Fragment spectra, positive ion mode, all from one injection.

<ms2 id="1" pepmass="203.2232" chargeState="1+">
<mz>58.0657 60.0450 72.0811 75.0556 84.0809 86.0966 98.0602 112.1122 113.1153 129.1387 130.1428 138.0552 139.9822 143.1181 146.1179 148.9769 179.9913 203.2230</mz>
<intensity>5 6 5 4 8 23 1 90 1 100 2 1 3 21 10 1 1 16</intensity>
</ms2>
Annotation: [M+H]+ of Spermine (C10H26N4); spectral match. NCCCNCCCCNCCCN. Compound class: Organic nitrogen compounds / Organonitrogen compounds. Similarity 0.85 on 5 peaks. Retention 104 s.

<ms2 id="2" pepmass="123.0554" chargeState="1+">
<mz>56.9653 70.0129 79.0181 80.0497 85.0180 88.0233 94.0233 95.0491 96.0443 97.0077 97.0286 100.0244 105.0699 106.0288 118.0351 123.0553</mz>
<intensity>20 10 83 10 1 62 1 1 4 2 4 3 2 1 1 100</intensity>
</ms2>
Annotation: C6H7N2O+; most likely C6H6N2O as [M+H]+. No structure assigned. Class: Pyridines and derivatives. Estimated probability 0.97. Retention 105 s.
Possible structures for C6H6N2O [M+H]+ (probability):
  Nicotinamide, NC(=O)c1cccnc1, p=42%
  other, p=58%

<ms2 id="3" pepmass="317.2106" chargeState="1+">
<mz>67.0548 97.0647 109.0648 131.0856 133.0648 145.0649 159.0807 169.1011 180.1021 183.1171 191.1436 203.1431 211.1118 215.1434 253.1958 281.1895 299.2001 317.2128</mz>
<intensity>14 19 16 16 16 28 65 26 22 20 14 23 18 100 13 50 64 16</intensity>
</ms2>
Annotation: Ion formula C20H29O3+; adduct and structure open. Estimated probability 1.00. Retention 305 s.

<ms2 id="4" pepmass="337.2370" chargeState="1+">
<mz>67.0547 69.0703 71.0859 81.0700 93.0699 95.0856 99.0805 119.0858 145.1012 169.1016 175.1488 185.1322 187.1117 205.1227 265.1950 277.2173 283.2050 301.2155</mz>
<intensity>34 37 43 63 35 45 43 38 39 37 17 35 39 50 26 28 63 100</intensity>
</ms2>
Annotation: Ion formula C20H33O4+; adduct and structure open. Estimated probability 1.00. Retention 370 s.

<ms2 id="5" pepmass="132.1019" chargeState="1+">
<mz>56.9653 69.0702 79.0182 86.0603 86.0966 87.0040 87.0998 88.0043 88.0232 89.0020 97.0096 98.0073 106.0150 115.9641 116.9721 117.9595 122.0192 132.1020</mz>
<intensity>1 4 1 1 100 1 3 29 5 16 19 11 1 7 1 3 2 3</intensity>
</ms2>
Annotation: C6H14NO2+; most likely C6H13NO2 as [M+H]+. No structure assigned. Class: Carboxylic acids and derivatives. Estimated probability 1.00. Retention 382 s.
Possible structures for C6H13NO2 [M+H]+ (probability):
  Leucine, CC(C)CC(N)C(=O)O, p=13%
  Isoleucine, CCC(C)C(N)C(=O)O, p=6%
  Norleucine, CCCCC(N)C(=O)O, p=4%
  other, p=77%

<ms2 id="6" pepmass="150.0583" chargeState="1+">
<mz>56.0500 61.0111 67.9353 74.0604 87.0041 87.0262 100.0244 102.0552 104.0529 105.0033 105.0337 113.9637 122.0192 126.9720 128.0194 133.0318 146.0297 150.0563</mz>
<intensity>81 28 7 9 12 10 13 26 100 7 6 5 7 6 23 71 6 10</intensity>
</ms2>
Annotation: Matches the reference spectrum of Methionine. Formula C5H11NO2S, ion [M+H]+, structure OC(=O)C(N)CCSC. (Organic acids and derivatives / Carboxylic acids and derivatives). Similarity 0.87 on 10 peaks. Retention 387 s.

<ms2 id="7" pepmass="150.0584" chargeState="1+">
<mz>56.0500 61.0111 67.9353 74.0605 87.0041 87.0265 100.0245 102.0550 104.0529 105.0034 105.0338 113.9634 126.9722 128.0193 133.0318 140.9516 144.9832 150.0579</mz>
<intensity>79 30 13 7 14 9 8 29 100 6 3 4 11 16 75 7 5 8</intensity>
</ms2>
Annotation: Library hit: Methionine; C5H11NO2S; [M+H]+; CSCCC(N)C(=O)O. (Carboxylic acids and derivatives). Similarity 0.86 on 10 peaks. Retention 417 s.

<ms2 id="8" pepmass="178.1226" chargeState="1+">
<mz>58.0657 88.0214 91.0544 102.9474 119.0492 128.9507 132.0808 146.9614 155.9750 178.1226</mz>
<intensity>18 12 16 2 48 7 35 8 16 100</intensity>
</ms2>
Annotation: Ion formula C11H16NO+; adduct and structure open. Estimated probability 1.00. Retention 417 s.
Possible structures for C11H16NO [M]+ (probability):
  trimethyl(phenacyl)azanium, C[N+](C)(C)CC(=O)c1ccccc1, p=29%
  (2-formylphenyl)methyl-trimethylazanium, C[N+](C)(C)Cc1ccccc1C=O, p=27%
  other, p=44%
